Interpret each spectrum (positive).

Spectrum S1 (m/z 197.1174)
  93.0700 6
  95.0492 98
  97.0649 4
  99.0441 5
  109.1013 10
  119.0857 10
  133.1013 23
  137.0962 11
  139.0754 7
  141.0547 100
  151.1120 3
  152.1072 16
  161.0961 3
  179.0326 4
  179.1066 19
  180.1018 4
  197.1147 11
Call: Composition C11H17O3+; not identified further. Estimated probability 1.00. Retention 2.3 min.
Peak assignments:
  93.0700: C7H9+
  95.0492: C6H7O+
  99.0441: C5H7O2+ loss of C6H10O
  109.1013: C8H13+ loss of C3H4O3
  119.0857: C9H11+ loss of C2H6O3
  133.1013: C10H13+ loss of CH2O2 + H2O
  137.0962: C9H13O+ loss of C2H4O2
  139.0754: C8H11O2+ loss of C3H6O
  141.0547: C7H9O3+ loss of C4H8
  179.1066: C11H15O2+ loss of H2O

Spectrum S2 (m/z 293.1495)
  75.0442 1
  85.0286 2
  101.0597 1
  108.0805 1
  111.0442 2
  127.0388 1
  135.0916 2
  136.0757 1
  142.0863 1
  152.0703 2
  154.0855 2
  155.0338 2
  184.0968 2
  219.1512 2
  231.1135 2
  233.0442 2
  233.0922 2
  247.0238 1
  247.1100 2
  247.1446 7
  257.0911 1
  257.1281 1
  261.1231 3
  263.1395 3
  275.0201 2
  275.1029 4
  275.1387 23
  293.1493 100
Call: Composition C15H21N2O4+; not identified further. Estimated probability 0.92. Retention 2.4 min.
Peak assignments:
  75.0442: C3H7O2+
  85.0286: C4H5O2+
  101.0597: C5H9O2+
  108.0805: C7H10N+
  111.0442: C6H7O2+
  127.0388: C6H7O3+
  135.0916: C8H11N2+
  136.0757: C8H10NO+
  142.0863: C7H12NO2+
  152.0703: C8H10NO2+
  154.0855: C8H12NO2+
  155.0338: C7H7O4+
  184.0968: C9H14NO3+
  231.1135: C13H15N2O2+ loss of C2H6O2
  233.0922: C12H13N2O3+ loss of C3H8O
  247.1446: C14H19N2O2+ loss of CH2O2
  257.1281: C15H17N2O2+ loss of 2 H2O
  261.1231: C14H17N2O3+ loss of CH4O
  263.1395: C14H19N2O3+ loss of CH2O
  275.1387: C15H19N2O3+ loss of H2O
  293.1493: C15H21N2O4+ precursor

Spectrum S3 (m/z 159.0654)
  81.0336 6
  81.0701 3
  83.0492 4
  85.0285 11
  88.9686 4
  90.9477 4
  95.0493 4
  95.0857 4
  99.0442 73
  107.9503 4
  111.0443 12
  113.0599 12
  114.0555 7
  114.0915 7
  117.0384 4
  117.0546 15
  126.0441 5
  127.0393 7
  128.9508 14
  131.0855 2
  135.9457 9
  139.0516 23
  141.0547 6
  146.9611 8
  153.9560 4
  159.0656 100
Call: Composition C7H11O4+; not identified further. May be an in-source fragment. Estimated probability 0.97. Retention 2.4 min.
Peak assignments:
  81.0336: C5H5O+ loss of C2H6O3
  81.0701: C6H9+ loss of CH2O4
  83.0492: C5H7O+ loss of C2H4O3
  85.0285: C4H5O2+ loss of C3H6O2
  95.0493: C6H7O+ loss of CH2O2 + H2O
  99.0442: C5H7O2+ loss of C2H4O2
  111.0443: C6H7O2+ loss of CH4O2
  113.0599: C6H9O2+ loss of CH2O2
  117.0546: C5H9O3+ loss of C2H2O
  127.0393: C6H7O3+ loss of CH4O
  159.0656: C7H11O4+ precursor

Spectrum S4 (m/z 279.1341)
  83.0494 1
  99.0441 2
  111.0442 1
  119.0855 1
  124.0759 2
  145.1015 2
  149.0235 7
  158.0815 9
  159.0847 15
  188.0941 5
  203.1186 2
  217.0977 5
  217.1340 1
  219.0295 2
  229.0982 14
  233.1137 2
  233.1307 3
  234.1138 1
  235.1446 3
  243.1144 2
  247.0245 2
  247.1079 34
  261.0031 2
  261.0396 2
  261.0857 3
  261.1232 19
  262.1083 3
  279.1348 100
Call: Composition C14H19N2O4+; not identified further. Estimated probability 0.95. Retention 2.5 min.
Peak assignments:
  83.0494: C5H7O+
  99.0441: C5H7O2+
  119.0855: C9H11+
  124.0759: C7H10NO+
  149.0235: C8H5O3+
  158.0815: C7H12NO3+
  188.0941: C11H12N2O+•
  203.1186: C12H15N2O+ loss of C2H4O3
  217.0977: C12H13N2O2+ loss of C2H6O2
  217.1340: C13H17N2O+ loss of CH2O3
  229.0982: C13H13N2O2+ loss of CH6O2
  235.1446: C13H19N2O2+ loss of CO2
  247.1079: C13H15N2O3+ loss of CH4O
  261.1232: C14H17N2O3+ loss of H2O
  262.1083: C14H16NO4+ loss of NH3
  279.1348: C14H19N2O4+ precursor

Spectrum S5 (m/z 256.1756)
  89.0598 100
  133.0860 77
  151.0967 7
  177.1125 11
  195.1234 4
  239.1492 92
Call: Best structure, with high confidence: pentaethylene glycol, OCCOCCOCCOCCOCCO (C10H22O6, [M+NH4]+). Class: Organooxygen compounds. Estimated probability 0.91. Retention 2.5 min.
Peak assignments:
  89.0598: C4H9O2+ (piece *CCOCCO)
  133.0860: C6H13O3+ (piece *CCOCCOCCO)
  151.0967: C6H15O4+ (piece *OCCOCCOCCO)
  177.1125: C8H17O4+ (piece *CCOCCOCCOCCO)
  195.1234: C8H19O5+ (piece *OCCOCCOCCOCCO)
  239.1492: C10H23O6+ loss of NH3
Possible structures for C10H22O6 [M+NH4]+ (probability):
  pentaethylene glycol, OCCOCCOCCOCCOCCO (0.91)
  not listed (0.09)

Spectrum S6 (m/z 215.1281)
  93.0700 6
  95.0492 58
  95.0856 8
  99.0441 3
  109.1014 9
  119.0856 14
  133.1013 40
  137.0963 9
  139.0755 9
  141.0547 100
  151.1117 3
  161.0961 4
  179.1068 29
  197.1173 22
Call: C11H19O4+; most likely C11H18O4 as [M+H]+. No structure assigned. Estimated probability 0.99. Retention 2.5 min.
Peak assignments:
  93.0700: C7H9+
  95.0492: C6H7O+
  95.0856: C7H11+
  109.1014: C8H13+
  119.0856: C9H11+ loss of C2H8O4
  133.1013: C10H13+ loss of CH6O4
  137.0963: C9H13O+ loss of C2H6O3
  139.0755: C8H11O2+ loss of C3H8O2
  141.0547: C7H9O3+ loss of C4H10O
  161.0961: C11H13O+ loss of 3 H2O
  179.1068: C11H15O2+ loss of 2 H2O
  197.1173: C11H17O3+ loss of H2O

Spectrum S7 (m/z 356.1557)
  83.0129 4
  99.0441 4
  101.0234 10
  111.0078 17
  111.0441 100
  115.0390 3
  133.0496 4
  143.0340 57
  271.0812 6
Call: C13H26NO10+; most likely C13H22O10 as [M+NH4]+. No structure assigned. Class: Organooxygen compounds. Estimated probability 0.99. Retention 2.5 min.
Peak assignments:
  83.0129: C4H3O2+
  101.0234: C4H5O3+
  111.0078: C5H3O3+
  111.0441: C6H7O2+
  143.0340: C6H7O4+
  271.0812: C12H15O7+ loss of CH11NO3

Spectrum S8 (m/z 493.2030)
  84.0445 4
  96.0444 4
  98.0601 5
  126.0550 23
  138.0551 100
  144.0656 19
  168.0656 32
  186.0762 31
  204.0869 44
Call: Composition C20H33N2O12+; not identified further. Class: Organooxygen compounds. Estimated probability 1.00. Retention 2.5 min.
Peak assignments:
  98.0601: C5H8NO+
  126.0550: C6H8NO2+
  138.0551: C7H8NO2+
  144.0656: C6H10NO3+
  168.0656: C8H10NO3+
  186.0762: C8H12NO4+
  204.0869: C8H14NO5+

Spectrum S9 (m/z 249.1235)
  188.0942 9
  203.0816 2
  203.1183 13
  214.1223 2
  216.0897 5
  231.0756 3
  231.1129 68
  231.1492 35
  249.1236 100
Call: Composition C13H17N2O3+; not identified further. Estimated probability 0.92. Retention 2.5 min.
Peak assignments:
  188.0942: C11H12N2O+•
  203.1183: C12H15N2O+ loss of CH2O2
  231.1129: C13H15N2O2+ loss of H2O
  249.1236: C13H17N2O3+ precursor

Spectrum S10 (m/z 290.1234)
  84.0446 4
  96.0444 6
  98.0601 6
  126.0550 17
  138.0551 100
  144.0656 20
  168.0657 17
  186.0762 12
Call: Composition C12H20NO7+; not identified further. Class: Organooxygen compounds. Estimated probability 1.00. Retention 2.6 min.
Peak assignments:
  96.0444: C5H6NO+
  98.0601: C5H8NO+
  126.0550: C6H8NO2+
  138.0551: C7H8NO2+
  144.0656: C6H10NO3+
  168.0657: C8H10NO3+
  186.0762: C8H12NO4+

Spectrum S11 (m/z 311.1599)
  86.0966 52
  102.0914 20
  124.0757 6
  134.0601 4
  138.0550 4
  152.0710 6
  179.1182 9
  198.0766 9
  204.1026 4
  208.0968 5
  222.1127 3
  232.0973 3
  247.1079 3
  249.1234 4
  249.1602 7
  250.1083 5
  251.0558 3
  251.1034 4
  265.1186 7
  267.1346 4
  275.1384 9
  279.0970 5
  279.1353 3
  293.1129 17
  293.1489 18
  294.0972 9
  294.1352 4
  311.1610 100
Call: C15H23N2O5+; most likely C15H22N2O5 as [M+H]+. No structure assigned. Class: Carboxylic acids and derivatives. Estimated probability 0.85. Retention 2.6 min.
Peak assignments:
  86.0966: C5H12N+
  102.0914: C5H12NO+
  124.0757: C7H10NO+
  134.0601: C8H8NO+
  138.0550: C7H8NO2+
  152.0710: C8H10NO2+
  179.1182: C10H15N2O+
  198.0766: C9H12NO4+
  204.1026: C12H14NO2+
  208.0968: C11H14NO3+
  222.1127: C12H16NO3+ loss of C3H7NO2
  232.0973: C13H14NO3+ loss of C2H9NO2
  247.1079: C13H15N2O3+ loss of C2H8O2
  249.1234: C13H17N2O3+ loss of C2H6O2
  249.1602: C14H21N2O2+ loss of CH2O3
  250.1083: C13H16NO4+ loss of C2H7NO
  251.1034: C12H15N2O4+ loss of C3H8O
  265.1186: C13H17N2O4+ loss of C2H6O
  267.1346: C13H19N2O4+ loss of C2H4O
  275.1384: C15H19N2O3+ loss of 2 H2O
  279.1353: C14H19N2O4+ loss of CH4O
  293.1489: C15H21N2O4+ loss of H2O
  311.1610: C15H23N2O5+ precursor

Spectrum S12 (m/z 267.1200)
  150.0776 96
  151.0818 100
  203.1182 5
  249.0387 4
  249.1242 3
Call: Unassigned. Retention 2.6 min.

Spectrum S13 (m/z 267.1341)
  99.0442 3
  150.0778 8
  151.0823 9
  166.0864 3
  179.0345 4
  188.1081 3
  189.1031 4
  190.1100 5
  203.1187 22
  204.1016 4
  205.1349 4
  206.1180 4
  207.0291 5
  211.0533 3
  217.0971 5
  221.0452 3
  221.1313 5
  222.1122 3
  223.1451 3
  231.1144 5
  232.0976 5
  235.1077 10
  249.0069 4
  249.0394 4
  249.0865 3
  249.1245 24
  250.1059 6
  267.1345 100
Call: Composition C13H19N2O4+; not identified further. Estimated probability 0.98. Retention 2.7 min.
Peak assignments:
  99.0442: C5H7O2+
  166.0864: C9H12NO2+
  179.0345: C9H7O4+ loss of C4H12N2
  188.1081: C12H14NO+ loss of CH5NO3
  189.1031: C11H13N2O+ loss of C2H6O3
  190.1100: C11H14N2O+•
  203.1187: C12H15N2O+ loss of CH2O2 + H2O
  204.1016: C12H14NO2+ loss of CH5NO2
  206.1180: C12H16NO2+ loss of CH3NO2
  217.0971: C12H13N2O2+ loss of CH6O2
  222.1122: C12H16NO3+ loss of CH3NO
  223.1451: C12H19N2O2+ loss of CO2
  232.0976: C13H14NO3+ loss of H2O + NH3
  235.1077: C12H15N2O3+ loss of CH4O
  249.1245: C13H17N2O3+ loss of H2O
  267.1345: C13H19N2O4+ precursor

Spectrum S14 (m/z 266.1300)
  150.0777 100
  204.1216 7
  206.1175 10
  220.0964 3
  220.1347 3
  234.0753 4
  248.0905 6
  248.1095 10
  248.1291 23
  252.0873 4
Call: No annotation. Retention 2.7 min.

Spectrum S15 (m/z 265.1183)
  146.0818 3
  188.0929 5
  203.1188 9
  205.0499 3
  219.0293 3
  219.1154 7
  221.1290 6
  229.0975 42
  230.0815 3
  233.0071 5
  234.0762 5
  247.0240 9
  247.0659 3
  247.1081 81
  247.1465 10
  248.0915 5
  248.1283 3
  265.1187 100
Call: C13H17N2O4+; most likely C13H16N2O4 as [M+H]+. No structure assigned. Estimated probability 0.82. Retention 2.7 min.
Peak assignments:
  188.0929: C8H14NO4+ loss of C5H3N
  203.1188: C12H15N2O+ loss of CH2O3
  221.1290: C12H17N2O2+ loss of CO2
  229.0975: C13H13N2O2+ loss of 2 H2O
  234.0762: C12H12NO4+ loss of CH5N
  247.1081: C13H15N2O3+ loss of H2O
  248.0915: C13H14NO4+ loss of NH3
  265.1187: C13H17N2O4+ precursor

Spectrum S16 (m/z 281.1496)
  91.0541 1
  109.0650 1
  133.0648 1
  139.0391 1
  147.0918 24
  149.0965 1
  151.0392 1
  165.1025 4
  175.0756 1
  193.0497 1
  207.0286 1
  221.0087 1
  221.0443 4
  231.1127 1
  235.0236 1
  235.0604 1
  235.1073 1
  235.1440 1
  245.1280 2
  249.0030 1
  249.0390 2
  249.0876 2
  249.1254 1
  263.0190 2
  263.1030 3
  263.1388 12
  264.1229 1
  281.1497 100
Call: C14H21N2O4+; most likely C14H20N2O4 as [M+H]+. No structure assigned. Estimated probability 0.74. Retention 2.8 min.
Peak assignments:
  139.0391: C7H7O3+
  147.0918: C9H11N2+
  151.0392: C8H7O3+
  165.1025: C9H13N2O+
  175.0756: C11H11O2+
  193.0497: C10H9O4+ loss of C4H12N2
  231.1127: C13H15N2O2+ loss of CH6O2
  235.1073: C12H15N2O3+ loss of C2H6O
  235.1440: C13H19N2O2+ loss of CH2O2
  245.1280: C14H17N2O2+ loss of 2 H2O
  263.1388: C14H19N2O3+ loss of H2O
  264.1229: C14H18NO4+ loss of NH3
  281.1497: C14H21N2O4+ precursor

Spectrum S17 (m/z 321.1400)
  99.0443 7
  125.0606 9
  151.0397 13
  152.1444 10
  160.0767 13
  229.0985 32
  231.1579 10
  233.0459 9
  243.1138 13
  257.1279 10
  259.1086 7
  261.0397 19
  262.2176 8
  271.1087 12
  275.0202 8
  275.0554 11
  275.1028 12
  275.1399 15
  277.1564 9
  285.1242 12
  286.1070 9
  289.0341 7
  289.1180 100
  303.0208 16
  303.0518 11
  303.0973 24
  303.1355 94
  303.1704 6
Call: Unknown. Retention 2.8 min.

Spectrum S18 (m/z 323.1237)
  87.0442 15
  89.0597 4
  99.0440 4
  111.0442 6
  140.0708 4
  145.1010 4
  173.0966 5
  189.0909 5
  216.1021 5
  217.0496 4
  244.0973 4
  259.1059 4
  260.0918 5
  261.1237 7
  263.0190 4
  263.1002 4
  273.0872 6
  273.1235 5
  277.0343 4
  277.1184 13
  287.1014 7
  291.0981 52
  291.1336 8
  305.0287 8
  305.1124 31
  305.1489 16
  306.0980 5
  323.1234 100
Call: Composition C15H19N2O6+; not identified further. Estimated probability 0.99. Retention 2.8 min.
Peak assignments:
  87.0442: C4H7O2+
  89.0597: C4H9O2+
  99.0440: C5H7O2+
  111.0442: C6H7O2+
  140.0708: C7H10NO2+
  173.0966: C12H13O+
  189.0909: C12H13O2+
  216.1021: C13H14NO2+
  217.0496: C12H9O4+
  244.0973: C14H14NO3+ loss of CH5NO3
  260.0918: C14H14NO4+ loss of CH5NO2
  261.1237: C14H17N2O3+ loss of CH2O3
  273.0872: C14H13N2O4+ loss of CH6O2
  277.1184: C14H17N2O4+ loss of CH2O2
  291.0981: C14H15N2O5+ loss of CH4O
  306.0980: C15H16NO6+ loss of NH3
  323.1234: C15H19N2O6+ precursor

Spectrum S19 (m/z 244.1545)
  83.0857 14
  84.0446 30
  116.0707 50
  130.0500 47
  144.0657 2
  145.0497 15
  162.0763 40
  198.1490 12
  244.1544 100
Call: Composition C12H22NO4+; not identified further. Class: Carboxylic acids and derivatives. Estimated probability 1.00. Retention 2.8 min.
Peak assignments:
  83.0857: C6H11+
  84.0446: C4H6NO+
  116.0707: C5H10NO2+
  130.0500: C5H8NO3+
  145.0497: C6H9O4+ loss of C6H13N
  162.0763: C6H12NO4+ loss of C6H10
  198.1490: C11H20NO2+ loss of CH2O2
  244.1544: C12H22NO4+ precursor

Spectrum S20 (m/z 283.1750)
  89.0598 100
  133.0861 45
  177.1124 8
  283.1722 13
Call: Putatively Hexaethylene glycol (C12H26O7, [M+H]+): OCCOCCOCCOCCOCCOCCO Isomers are not excluded. Retention 2.8 min.
Peak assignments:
  89.0598: C4H9O2+ (piece *CCOCCO)
  133.0861: C6H13O3+ (piece *CCOCCOCCO)
  177.1124: C8H17O4+ (piece *CCOCCOCCOCCO)
  283.1722: C12H27O7+ precursor

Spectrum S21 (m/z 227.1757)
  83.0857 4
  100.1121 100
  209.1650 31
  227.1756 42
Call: Composition C12H23N2O2+; not identified further. Estimated probability 1.00. Retention 2.8 min.
Peak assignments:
  83.0857: C6H11+
  100.1121: C6H14N+
  209.1650: C12H21N2O+ loss of H2O
  227.1756: C12H23N2O2+ precursor

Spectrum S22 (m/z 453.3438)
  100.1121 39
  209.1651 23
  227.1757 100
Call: Composition C24H45N4O4+; not identified further. Estimated probability 0.91. Retention 2.9 min.
Peak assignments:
  100.1121: C6H14N+
  209.1651: C12H21N2O+
  227.1757: C12H23N2O2+

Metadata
Source given for the study: environmental samples
Mass spectrometer: Q Exactive
Sample: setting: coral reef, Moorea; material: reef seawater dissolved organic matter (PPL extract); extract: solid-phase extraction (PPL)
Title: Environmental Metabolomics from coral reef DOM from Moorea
